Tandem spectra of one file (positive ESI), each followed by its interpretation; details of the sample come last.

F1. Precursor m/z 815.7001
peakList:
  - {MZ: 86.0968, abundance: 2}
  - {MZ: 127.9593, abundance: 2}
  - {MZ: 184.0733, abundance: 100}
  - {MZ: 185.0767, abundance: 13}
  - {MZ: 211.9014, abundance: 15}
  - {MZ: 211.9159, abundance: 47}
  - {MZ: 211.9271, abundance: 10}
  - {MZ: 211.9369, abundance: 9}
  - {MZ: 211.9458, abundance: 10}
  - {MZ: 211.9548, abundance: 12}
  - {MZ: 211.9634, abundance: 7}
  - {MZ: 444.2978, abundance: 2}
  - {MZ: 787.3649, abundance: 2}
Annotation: sphingomyelin; SM 42:1;O2; C47H95N2O6P; [M+H]+. Retention 9.7 min.
Assigned peaks: 184.0733: C5H15NO4P+

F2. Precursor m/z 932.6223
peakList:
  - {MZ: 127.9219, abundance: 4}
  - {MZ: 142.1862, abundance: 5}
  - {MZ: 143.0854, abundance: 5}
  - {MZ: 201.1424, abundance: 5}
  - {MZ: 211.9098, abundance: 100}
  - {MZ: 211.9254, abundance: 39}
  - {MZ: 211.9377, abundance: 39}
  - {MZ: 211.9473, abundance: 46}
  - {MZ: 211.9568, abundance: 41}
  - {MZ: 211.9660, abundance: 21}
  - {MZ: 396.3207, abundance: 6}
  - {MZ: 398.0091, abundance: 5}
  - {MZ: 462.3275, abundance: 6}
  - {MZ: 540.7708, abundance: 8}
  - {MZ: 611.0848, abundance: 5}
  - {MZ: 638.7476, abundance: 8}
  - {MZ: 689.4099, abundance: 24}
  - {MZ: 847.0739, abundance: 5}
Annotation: No confident match or formula. Retention 9.8 min.

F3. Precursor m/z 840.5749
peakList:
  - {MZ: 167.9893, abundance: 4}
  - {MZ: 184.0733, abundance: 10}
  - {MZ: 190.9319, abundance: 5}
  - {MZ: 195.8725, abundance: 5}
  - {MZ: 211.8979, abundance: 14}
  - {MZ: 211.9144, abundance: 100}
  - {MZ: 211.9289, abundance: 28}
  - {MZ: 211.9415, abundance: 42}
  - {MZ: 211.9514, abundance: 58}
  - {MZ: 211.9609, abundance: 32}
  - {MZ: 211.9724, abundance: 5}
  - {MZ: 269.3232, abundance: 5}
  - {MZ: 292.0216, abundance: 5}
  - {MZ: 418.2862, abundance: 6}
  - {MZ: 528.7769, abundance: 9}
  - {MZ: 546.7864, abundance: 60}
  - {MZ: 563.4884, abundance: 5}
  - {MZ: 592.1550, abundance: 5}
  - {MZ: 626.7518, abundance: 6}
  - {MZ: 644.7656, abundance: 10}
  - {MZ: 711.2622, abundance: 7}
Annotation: Not annotated. Retention 10.4 min.

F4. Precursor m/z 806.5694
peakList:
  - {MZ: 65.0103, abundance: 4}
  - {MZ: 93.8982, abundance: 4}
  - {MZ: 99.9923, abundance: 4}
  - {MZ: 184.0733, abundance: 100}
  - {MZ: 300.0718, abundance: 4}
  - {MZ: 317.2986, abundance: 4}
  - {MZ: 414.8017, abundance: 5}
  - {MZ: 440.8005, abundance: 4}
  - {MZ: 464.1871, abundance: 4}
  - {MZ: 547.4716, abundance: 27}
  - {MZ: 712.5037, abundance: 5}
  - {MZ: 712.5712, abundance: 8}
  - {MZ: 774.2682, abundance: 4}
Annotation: Fragments are those of a phosphatidylcholine. Mass fits PC 38:6, C46H80NO8P, as [M+H]+. Retention 9.9 min.
Assigned peaks: 184.0733: C5H15NO4P+; 547.4716: C35H63O4+

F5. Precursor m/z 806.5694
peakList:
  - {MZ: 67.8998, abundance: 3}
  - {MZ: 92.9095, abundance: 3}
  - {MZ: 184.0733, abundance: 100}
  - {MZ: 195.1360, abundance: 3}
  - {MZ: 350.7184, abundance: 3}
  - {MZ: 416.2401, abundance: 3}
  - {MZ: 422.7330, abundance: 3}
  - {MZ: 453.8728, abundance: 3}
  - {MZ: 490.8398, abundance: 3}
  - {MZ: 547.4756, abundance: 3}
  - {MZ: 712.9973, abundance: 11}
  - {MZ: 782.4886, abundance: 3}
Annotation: [M+H]+ of PC 38:6, C46H80NO8P (rule-based lipid annotation). Retention 10.1 min.
Assigned peaks: 184.0733: C5H15NO4P+

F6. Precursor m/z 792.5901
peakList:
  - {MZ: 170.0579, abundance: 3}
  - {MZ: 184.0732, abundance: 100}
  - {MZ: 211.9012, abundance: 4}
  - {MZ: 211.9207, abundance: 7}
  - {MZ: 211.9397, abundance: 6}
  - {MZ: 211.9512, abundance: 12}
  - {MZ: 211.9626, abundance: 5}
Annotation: [M+H]+ of PC O-38:6, C46H82NO7P (rule-based lipid annotation). Retention 10.7 min.
Assigned peaks: 184.0732: C5H15NO4P+

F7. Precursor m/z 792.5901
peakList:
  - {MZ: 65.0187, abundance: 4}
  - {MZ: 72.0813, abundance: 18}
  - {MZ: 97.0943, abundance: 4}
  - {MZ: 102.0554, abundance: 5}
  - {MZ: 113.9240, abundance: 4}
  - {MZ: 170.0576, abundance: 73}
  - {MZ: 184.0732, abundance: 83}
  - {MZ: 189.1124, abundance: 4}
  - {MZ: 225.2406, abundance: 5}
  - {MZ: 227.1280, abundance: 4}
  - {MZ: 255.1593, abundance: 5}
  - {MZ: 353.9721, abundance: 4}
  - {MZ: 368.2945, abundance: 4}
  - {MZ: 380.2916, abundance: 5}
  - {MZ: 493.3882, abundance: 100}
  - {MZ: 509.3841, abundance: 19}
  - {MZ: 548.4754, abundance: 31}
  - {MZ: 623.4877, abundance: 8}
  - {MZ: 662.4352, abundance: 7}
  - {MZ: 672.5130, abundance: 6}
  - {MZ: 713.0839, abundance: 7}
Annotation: ether phosphatidylcholine; PC O-38:6; C46H82NO7P; [M+H]+. Retention 10.4 min.
Assigned peaks: 72.0813: C4H10N+; 102.0554: C4H8NO2+; 170.0576: C4H13NO4P+; 184.0732: C5H15NO4P+; 255.1593: C14H23O4+; 368.2945: C25H38NO+; 380.2916: C19H43NO4P+; 672.5130: C41H71NO4P+ (C5H12O3 lost)

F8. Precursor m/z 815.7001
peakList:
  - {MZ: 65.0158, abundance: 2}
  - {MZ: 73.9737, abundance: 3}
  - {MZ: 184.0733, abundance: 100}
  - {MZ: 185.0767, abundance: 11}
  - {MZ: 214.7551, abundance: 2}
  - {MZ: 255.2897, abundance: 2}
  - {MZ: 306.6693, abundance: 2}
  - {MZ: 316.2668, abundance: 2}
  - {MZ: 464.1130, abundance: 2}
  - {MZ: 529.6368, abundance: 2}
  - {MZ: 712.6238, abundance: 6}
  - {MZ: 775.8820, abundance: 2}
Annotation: Fragments are those of a sphingomyelin. Mass fits SM 42:1;O2, C47H95N2O6P, as [M+H]+. Retention 10.1 min.
Assigned peaks: 184.0733: C5H15NO4P+

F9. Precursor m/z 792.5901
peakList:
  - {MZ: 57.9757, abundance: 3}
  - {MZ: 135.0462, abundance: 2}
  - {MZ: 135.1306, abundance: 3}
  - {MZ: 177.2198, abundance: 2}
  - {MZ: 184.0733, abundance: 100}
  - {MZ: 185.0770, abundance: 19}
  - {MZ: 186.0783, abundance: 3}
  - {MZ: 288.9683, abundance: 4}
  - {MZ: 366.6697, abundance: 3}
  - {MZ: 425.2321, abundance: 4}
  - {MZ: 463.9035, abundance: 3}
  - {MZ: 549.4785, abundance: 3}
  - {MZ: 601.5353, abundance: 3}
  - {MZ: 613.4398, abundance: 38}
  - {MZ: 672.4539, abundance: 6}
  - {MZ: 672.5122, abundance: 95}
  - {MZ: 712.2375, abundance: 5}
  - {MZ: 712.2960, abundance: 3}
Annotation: ether phosphatidylcholine; PC O-38:6; C46H82NO7P; [M+H]+. Sum composition; the individual chains are not resolved. Retention 9.9 min.
Assigned peaks: 184.0733: C5H15NO4P+; 672.5122: C41H71NO4P+ (C5H12O3 lost)

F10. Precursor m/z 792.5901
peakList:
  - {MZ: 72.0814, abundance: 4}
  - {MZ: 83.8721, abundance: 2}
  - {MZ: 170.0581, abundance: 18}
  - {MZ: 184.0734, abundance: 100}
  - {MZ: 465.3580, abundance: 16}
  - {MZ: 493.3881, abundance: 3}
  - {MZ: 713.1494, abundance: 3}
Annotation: Lipid: PC O-38:6 (C46H82NO7P, [M+H]+). Only the total of carbons and double bonds is known. Retention 10.6 min.
Assigned peaks: 72.0814: C4H10N+; 170.0581: C4H13NO4P+; 184.0734: C5H15NO4P+

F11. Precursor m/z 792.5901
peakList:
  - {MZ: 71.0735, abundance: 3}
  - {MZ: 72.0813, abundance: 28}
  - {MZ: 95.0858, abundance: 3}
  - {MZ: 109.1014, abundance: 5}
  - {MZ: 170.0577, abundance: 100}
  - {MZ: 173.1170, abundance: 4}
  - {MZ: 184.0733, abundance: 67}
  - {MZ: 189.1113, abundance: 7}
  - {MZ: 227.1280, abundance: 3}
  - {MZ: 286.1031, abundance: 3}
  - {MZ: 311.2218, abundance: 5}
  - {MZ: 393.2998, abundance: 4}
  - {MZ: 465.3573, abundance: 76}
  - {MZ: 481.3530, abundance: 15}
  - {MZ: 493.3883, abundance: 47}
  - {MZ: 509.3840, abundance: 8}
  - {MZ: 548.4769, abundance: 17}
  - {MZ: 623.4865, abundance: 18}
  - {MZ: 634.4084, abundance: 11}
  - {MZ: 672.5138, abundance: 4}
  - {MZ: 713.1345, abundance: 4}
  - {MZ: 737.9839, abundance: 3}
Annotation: Level 3: PC O-38:6 | C46H82NO7P | [M+H]+. Retention 10.5 min.
Assigned peaks: 72.0813: C4H10N+; 109.1014: C8H13+; 170.0577: C4H13NO4P+; 184.0733: C5H15NO4P+; 189.1113: C9H17O4+; 311.2218: C18H31O4+; 672.5138: C41H71NO4P+ (C5H12O3 lost)

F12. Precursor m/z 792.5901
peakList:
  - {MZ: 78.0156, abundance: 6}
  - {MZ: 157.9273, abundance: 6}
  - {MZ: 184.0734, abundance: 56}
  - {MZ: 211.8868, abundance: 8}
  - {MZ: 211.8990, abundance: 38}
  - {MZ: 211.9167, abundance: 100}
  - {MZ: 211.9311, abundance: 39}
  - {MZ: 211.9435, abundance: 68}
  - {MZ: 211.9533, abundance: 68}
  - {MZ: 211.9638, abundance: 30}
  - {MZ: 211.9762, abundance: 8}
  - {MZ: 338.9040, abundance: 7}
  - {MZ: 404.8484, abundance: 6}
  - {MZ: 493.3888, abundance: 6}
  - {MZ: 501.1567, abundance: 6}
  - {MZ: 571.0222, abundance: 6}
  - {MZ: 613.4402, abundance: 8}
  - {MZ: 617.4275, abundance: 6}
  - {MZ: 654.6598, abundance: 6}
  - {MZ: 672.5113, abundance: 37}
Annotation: ether phosphatidylcholine; PC O-38:6; C46H82NO7P; [M+H]+. Retention 10.2 min.
Assigned peaks: 184.0734: C5H15NO4P+; 672.5113: C41H71NO4P+ (C5H12O3 lost)

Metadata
Species: Saccharomyces cerevisiae
Acquired on: Q Exactive
Material: yeast lipid extract spiked with target lipid standards
Method: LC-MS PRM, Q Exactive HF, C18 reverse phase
Title: MetaboLights MTBLS1376 - GNPS LipidCreator workbench to probe the lipidomic landscape - Targeted lipidomics analysis of S. cerevisiae to determine true and false identification
Tags: GNPS Metabolomics MetaboLights
